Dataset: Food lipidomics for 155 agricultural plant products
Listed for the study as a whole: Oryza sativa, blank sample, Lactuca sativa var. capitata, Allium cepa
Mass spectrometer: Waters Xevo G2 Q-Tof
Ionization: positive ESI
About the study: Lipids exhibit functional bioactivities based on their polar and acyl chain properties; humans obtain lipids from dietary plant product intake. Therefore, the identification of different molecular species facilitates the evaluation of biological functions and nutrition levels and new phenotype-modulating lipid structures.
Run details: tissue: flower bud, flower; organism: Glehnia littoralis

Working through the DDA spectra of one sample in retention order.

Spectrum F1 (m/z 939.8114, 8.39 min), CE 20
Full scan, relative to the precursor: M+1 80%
899.792   100 (C56H103N2O6+ (loss of C3H4))
235.077   88 (C16H11O2+)
628.556   76 (C37H74NO6+)
684.404   76
881.780   76 (C56H101N2O5+ (loss of C3H6O))
148.134   65 (C7H18NO2+)
105.077   62
600.477   59
933.551   53
Composition C59H107N2O6+; not identified further. This ion alone may not settle the call. Estimated probability 0.96.

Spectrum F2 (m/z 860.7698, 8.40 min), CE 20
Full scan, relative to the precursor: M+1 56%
561.486   100 (C36H65O4+)
563.501   70 (C36H67O4+)
562.485   53 (C35H64NO4+)
601.516   51
564.506   28
602.519   22
587.507   21 (C38H67O4+)
299.257   19 (C18H35O3+)
603.535   18 (C39H71O4+)
860.766   17 (C54H102NO6+ (precursor))
577.514   8
265.255   6 (C18H33O+)
109.102   6 (C8H13+)
264.328   5
337.272   5 (C21H37O3+)
121.100   5
338.275   4
137.127   4
578.541   4
604.545   3
578.511   3
562.700   3
Composition C54H102NO6+; not identified further. Likely class: Glycerolipids. Estimated probability 1.00.

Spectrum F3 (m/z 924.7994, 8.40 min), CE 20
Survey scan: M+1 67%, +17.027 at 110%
627.537   100 (C41H71O4+)
599.508   66 (C39H67O4+)
628.528   44 (C40H70NO4+)
600.517   30 (C35H70NO6+)
907.777   25 (C59H103O6+ (loss of NH3))
149.128   21
629.547   20
908.769   16 (C58H102NO6+ (loss of CH4))
598.497   15
597.501   14
630.553   13 (C40H72NO4+)
629.572   13 (C38H77O6+)
628.565   11 (C41H74NO3+)
215.191   11
337.277   11 (C21H37O3+)
601.524   10 (C39H69O4+)
908.815   10
597.467   10
263.233   8
109.100   8 (C8H13+)
259.206   8 (C18H27O+)
123.117   7 (C9H15+)
Composition C59H106NO6+; not identified further. Likely class: Glycerolipids. Estimated probability 0.96.

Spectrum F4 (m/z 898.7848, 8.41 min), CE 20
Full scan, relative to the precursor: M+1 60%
599.502   100 (C39H67O4+)
601.516   96
600.507   44
898.783   41 (C57H104NO6+ (precursor))
602.521   39
603.530   21
337.272   18
881.759   15 (C57H101O6+ (loss of NH3))
265.251   12
882.765   10 (C56H100NO6+ (loss of CH4))
339.288   9 (C21H39O3+)
121.099   8
263.235   8
135.117   6 (C10H15+)
604.537   6
247.241   5
109.101   5 (C8H13+)
261.221   5 (C18H29O+)
149.131   4
335.256   4
338.278   4
245.226   4 (C18H29+)
Composition C57H104NO6+; not identified further. Estimated probability 1.00.

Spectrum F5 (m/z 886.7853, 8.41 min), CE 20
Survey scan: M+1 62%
589.518   100 (C38H69O4+)
587.502   85 (C38H67O4+)
590.520   40
588.502   38
886.783   37 (C56H104NO6+ (precursor))
601.524   27 (C39H69O4+)
602.518   23 (C38H68NO4+)
599.493   20
600.504   17 (C38H66NO4+)
601.496   15
869.765   11 (C56H101O6+ (loss of NH3))
599.521   9
603.530   9
251.230   8
325.278   8
135.114   6
326.286   6 (C23H36N+)
591.528   6
123.117   5 (C9H15+)
137.124   5
337.257   5
339.293   5 (C21H39O3+)
Composition C56H104NO6+; not identified further. Estimated probability 1.00.

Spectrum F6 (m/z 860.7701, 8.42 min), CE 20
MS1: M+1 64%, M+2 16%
561.487   100 (C36H65O4+)
563.505   48 (C36H67O4+)
601.516   47
562.494   36
602.530   17
111.076   15
564.499   13 (C35H66NO4+)
121.098   11
603.526   11
299.256   10
860.781   10 (C54H102NO6+ (precursor))
587.482   8
602.490   8
123.118   7 (C9H15+)
587.519   7
283.254   6
578.528   6
137.093   6
265.257   6
191.138   5
135.117   5 (C10H15+)
247.241   5 (C18H31+)
[M+NH4]+ of TG 51:3, C54H98O6 (rule-based lipid annotation). Sum composition; the individual chains are not resolved.

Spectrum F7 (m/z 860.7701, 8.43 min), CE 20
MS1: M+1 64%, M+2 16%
561.487   100 (C36H65O4+)
563.502   81 (C36H67O4+)
562.482   66 (C35H64NO4+)
601.516   36
603.521   30
564.513   27
602.521   26 (C38H68NO4+)
601.491   24
299.255   22
604.529   15 (C38H70NO4+)
577.517   13 (C37H69O4+)
575.495   13
587.500   12
124.112   11
565.505   11
339.295   10
338.275   10
109.102   10 (C8H13+)
562.524   10 (C36H68NO3+)
601.556   10 (C40H73O3+)
265.249   9
588.519   9 (C34H70NO6+)
Composition C54H102NO6+; not identified further. Estimated probability 0.95.

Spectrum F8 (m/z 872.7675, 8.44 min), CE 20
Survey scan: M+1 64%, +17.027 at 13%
601.520   100 (C39H69O4+)
575.513   76
573.491   76 (C37H65O4+)
575.489   75
602.523   66 (C38H68NO4+)
604.524   65
603.534   62 (C39H71O4+)
573.465   60
577.518   58 (C37H69O4+)
872.778   45 (C55H102NO6+ (precursor))
576.498   40 (C36H66NO4+)
574.487   28 (C36H64NO4+)
337.270   18
599.500   16
339.293   15 (C21H39O3+)
576.531   14
573.424   12
312.264   10
263.247   10
265.258   9
578.520   9
600.503   9 (C38H66NO4+)
Composition C55H102NO6+; not identified further. Estimated probability 0.98.

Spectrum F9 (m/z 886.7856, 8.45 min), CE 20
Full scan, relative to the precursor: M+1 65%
587.502   100 (C38H67O4+)
589.519   86 (C38H69O4+)
588.507   53 (C37H66NO4+)
886.786   39 (C56H104NO6+ (precursor))
590.521   39
601.520   36 (C39H69O4+)
603.535   20 (C39H71O4+)
599.506   18 (C39H67O4+)
602.521   18 (C38H68NO4+)
869.764   13 (C56H101O6+ (loss of NH3))
600.505   11 (C38H66NO4+)
121.100   9
263.238   9 (C18H31O+)
265.251   8
604.535   8
325.266   7
591.532   7
149.131   7
337.274   6 (C21H37O3+)
870.756   6 (C55H100NO6+ (loss of CH4))
109.103   6 (C8H13+)
339.283   6
Composition C56H104NO6+; not identified further. Estimated probability 1.00.

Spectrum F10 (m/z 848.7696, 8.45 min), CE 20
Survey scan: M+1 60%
575.503   100 (C37H67O4+)
551.501   45 (C35H67O4+)
576.505   42
552.503   15
577.514   12
848.770   11 (C53H102NO6+ (precursor))
549.488   9 (C35H65O4+)
552.520   8
239.237   5 (C16H31O+)
313.270   4
263.238   3
550.495   3
109.100   3
578.522   2
553.511   2
123.117   2
Composition C53H102NO6+; not identified further. Likely class: Glycerolipids. Estimated probability 0.99.

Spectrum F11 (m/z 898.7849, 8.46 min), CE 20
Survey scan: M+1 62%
599.503   100 (C39H67O4+)
601.517   67 (C39H69O4+)
600.507   48
603.532   41
898.788   35 (C57H104NO6+ (precursor))
602.519   24
339.289   16 (C21H39O3+)
604.537   14
337.272   13
265.251   12
335.257   12 (C21H35O3+)
881.754   11
261.218   9
135.116   9
121.101   8 (C9H13+)
882.760   7 (C56H100NO6+ (loss of CH4))
247.238   7
340.290   5
163.148   4
243.209   4
109.100   4
149.133   3
Composition C57H104NO6+; not identified further. Estimated probability 0.99.

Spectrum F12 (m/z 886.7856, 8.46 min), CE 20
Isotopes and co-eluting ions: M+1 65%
587.502   100 (C38H67O4+)
589.517   86 (C38H69O4+)
588.504   54 (C37H66NO4+)
601.520   43 (C39H69O4+)
886.785   35 (C56H104NO6+ (precursor))
590.521   32
599.502   24 (C39H67O4+)
603.530   19
602.524   16
339.289   9 (C21H39O3+)
604.533   9
135.114   8
337.275   8 (C21H37O3+)
247.237   8
265.252   8 (C18H33O+)
121.101   7 (C9H13+)
325.270   7
600.504   7
263.233   6
870.765   6 (C55H100NO6+ (loss of CH4))
869.751   5
591.532   5 (C38H71O4+)
Composition C56H104NO6+; not identified further. Estimated probability 1.00.

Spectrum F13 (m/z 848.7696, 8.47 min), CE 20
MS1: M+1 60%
575.501   100 (C37H67O4+)
551.500   47
576.506   46
848.766   17 (C53H102NO6+ (precursor))
552.506   16
577.512   14
549.488   9 (C35H65O4+)
313.272   5
239.236   5
263.237   5 (C18H31O+)
553.513   3
550.493   3
109.100   3
245.224   3
578.522   2
123.117   2
Composition C53H102NO6+; not identified further. Estimated probability 0.99.

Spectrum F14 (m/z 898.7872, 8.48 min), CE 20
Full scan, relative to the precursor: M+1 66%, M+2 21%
599.502   100 (C39H67O4+)
601.515   66
600.505   53 (C38H66NO4+)
603.536   48 (C39H71O4+)
898.793   34 (C57H104NO6+ (precursor))
602.524   24
339.288   21
604.541   18
265.251   11
337.271   10
247.244   10 (C18H31+)
135.116   8 (C10H15+)
261.220   7
121.101   7 (C9H13+)
335.254   7
882.775   6
121.093   5
881.756   5 (C57H101O6+ (loss of NH3))
123.115   5
109.097   4
149.131   4
111.078   4
Composition C57H104NO6+; not identified further. Estimated probability 0.99.

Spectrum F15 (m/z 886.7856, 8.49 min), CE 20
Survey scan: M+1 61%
587.502   100 (C38H67O4+)
589.516   44
588.503   38
601.515   32
603.541   30 (C39H71O4+)
886.792   26 (C56H104NO6+ (precursor))
590.527   24
323.261   13 (C20H35O3+)
599.503   11 (C39H67O4+)
602.519   10
588.529   9
869.763   7 (C56H101O6+ (loss of NH3))
604.530   7 (C38H70NO4+)
600.510   6
339.290   6 (C21H39O3+)
265.257   6
604.554   5 (C35H74NO6+)
339.275   5
247.241   5 (C18H31+)
606.690   4 (C42H88N+)
109.101   4 (C8H13+)
871.758   4
Composition C56H104NO6+; not identified further. Estimated probability 0.95.

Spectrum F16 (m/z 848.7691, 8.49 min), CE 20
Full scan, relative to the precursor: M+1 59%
575.502   100 (C37H67O4+)
576.505   48
551.503   47 (C35H67O4+)
552.507   18
848.769   15 (C53H102NO6+ (precursor))
577.516   13
549.486   12 (C35H65O4+)
550.492   6
239.235   5
553.507   4
109.101   4
313.277   3
263.240   3
123.116   3
263.223   2
603.534   2
Composition C53H102NO6+; not identified further. Estimated probability 0.99.

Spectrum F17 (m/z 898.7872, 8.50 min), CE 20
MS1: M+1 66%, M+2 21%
599.504   100 (C39H67O4+)
601.518   90 (C39H69O4+)
603.533   68 (C39H71O4+)
600.510   40
898.785   36 (C57H104NO6+ (precursor))
602.517   32 (C38H68NO4+)
339.286   21
604.537   19
265.248   17
335.252   11
337.270   11
121.100   9
261.220   9 (C18H29O+)
135.066   8 (C5H11O4+)
247.241   7 (C18H31+)
608.913   7
135.116   7 (C10H15+)
881.741   6
263.238   6 (C18H31O+)
109.098   5
882.758   5 (C56H100NO6+ (loss of CH4))
603.487   4
Composition C57H104NO6+; not identified further. Estimated probability 0.99.

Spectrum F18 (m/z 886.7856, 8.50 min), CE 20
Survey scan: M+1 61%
587.500   100
588.508   41
589.516   34
603.533   22 (C39H71O4+)
886.781   21 (C56H104NO6+ (precursor))
604.537   14 (C38H70NO4+)
601.526   10 (C39H69O4+)
590.514   9
339.286   8
602.510   7
603.556   6 (C36H75O6+)
121.101   6 (C9H13+)
605.541   6
249.219   6
587.588   5
591.525   5
601.500   5
265.248   5
247.243   5 (C18H31+)
109.098   5
869.744   5
325.273   4 (C20H37O3+)
triacylglycerol; TG 53:4; C56H100O6; [M+NH4]+. Sum composition; the individual chains are not resolved.

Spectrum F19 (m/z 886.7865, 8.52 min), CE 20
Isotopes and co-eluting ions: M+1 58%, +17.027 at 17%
587.503   100 (C38H67O4+)
588.505   33
589.514   26
603.529   24
323.257   13 (C20H35O3+)
601.528   12
602.520   7 (C38H68NO4+)
135.115   6
247.245   5 (C18H31+)
265.259   5
604.552   5 (C35H74NO6+)
339.279   4
339.291   4 (C21H39O3+)
121.098   4
604.526   4
599.528   4
265.244   3
590.494   3
111.083   3
337.278   3
266.255   2
869.763   2
Composition C56H104NO6+; not identified further. Likely class: Glycerolipids. Estimated probability 0.99.

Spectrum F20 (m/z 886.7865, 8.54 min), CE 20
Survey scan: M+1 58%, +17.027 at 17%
587.499   100
588.506   46 (C37H66NO4+)
603.518   25
886.798   25 (C56H104NO6+ (precursor))
589.514   24
604.542   19
601.531   14
266.259   12
603.451   12
265.255   12 (C18H33O+)
601.498   11
339.288   10 (C21H39O3+)
135.118   10 (C10H15+)
121.103   9 (C9H13+)
323.259   9 (C20H35O3+)
590.527   8
247.243   8 (C18H31+)
339.299   7
489.414   7 (C28H57O6+)
337.250   7
325.262   6
187.136   6
Composition C56H104NO6+; not identified further. Estimated probability 0.96.

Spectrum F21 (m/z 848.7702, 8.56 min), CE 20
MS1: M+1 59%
575.503   100 (C37H67O4+)
549.484   42
551.495   38
577.517   29 (C37H69O4+)
576.515   28
576.487   15
578.518   14
848.772   13 (C53H102NO6+ (precursor))
551.517   12
552.507   12 (C34H66NO4+)
550.482   11 (C34H64NO4+)
247.247   7
549.453   6 (C34H61O5+)
603.552   6
150.137   5
604.555   5 (C35H74NO6+)
576.096   3
109.104   3
111.084   3
123.118   3
285.243   2
575.586   2
Composition C53H102NO6+; not identified further. Estimated probability 0.97.

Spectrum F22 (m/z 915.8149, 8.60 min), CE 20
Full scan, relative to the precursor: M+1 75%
915.801   100
601.482   99 (C38H65O5+)
599.496   32
860.101   27
135.106   25
602.500   25
375.065   24
124.122   23
264.242   21
260.250   19
327.271   19 (C23H35O+)
657.547   19 (C42H73O5+)
603.494   16
897.319   16
Composition C57H107N2O6+; not identified further. This ion alone may not settle the call. Estimated probability 0.93.

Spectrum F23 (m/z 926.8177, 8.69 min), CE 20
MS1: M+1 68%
629.551   100 (C41H73O4+)
599.479   52
630.555   48
599.510   46 (C39H67O4+)
926.828   27 (C59H108NO6+ (precursor))
600.509   27
629.516   13 (C40H69O5+)
527.451   13 (C35H59O3+)
910.802   11
337.267   10
909.768   10
601.525   8 (C39H69O4+)
627.503   8 (C40H67O5+)
601.502   7
149.133   6 (C11H17+)
602.530   6
631.540   6
602.503   6
628.530   4 (C40H70NO4+)
909.826   4
161.129   4
731.491   4
Composition C59H108NO6+; not identified further. Likely class: Glycerolipids. Estimated probability 0.95.

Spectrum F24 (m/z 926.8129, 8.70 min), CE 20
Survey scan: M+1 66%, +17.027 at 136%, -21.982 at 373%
629.549   100 (C41H73O4+)
599.499   37
926.816   20 (C59H108NO6+ (precursor))
601.516   20
600.514   18
630.564   17
909.783   16
630.538   15
627.539   10 (C41H71O4+)
631.566   9 (C41H75O4+)
642.505   8
798.662   7 (C50H88NO6+ (loss of C9H20))
910.794   7 (C58H104NO6+ (loss of CH4))
526.464   6 (C35H60NO2+)
337.261   5 (C17H37O6+)
339.285   4
367.321   4 (C23H43O3+)
338.274   4
337.285   4
630.507   4 (C39H68NO5+)
891.767   4
599.444   3
Composition C59H108NO6+; not identified further. Likely class: Glycerolipids. Estimated probability 1.00.

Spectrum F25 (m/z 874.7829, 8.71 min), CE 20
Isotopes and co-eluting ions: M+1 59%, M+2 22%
575.501   100 (C37H67O4+)
576.508   50
601.518   39 (C39H69O4+)
603.520   30
577.519   28 (C37H69O4+)
603.554   23 (C36H75O6+)
578.516   18 (C36H68NO4+)
604.537   17 (C38H70NO4+)
577.548   13
602.513   12 (C38H68NO4+)
123.122   10
339.301   8
578.542   7
247.242   7 (C18H31+)
121.100   7
606.126   6
266.258   6
509.480   5
579.526   5
339.284   4
338.279   4
149.133   4 (C11H17+)
Composition C55H104NO6+; not identified further. Estimated probability 0.98.
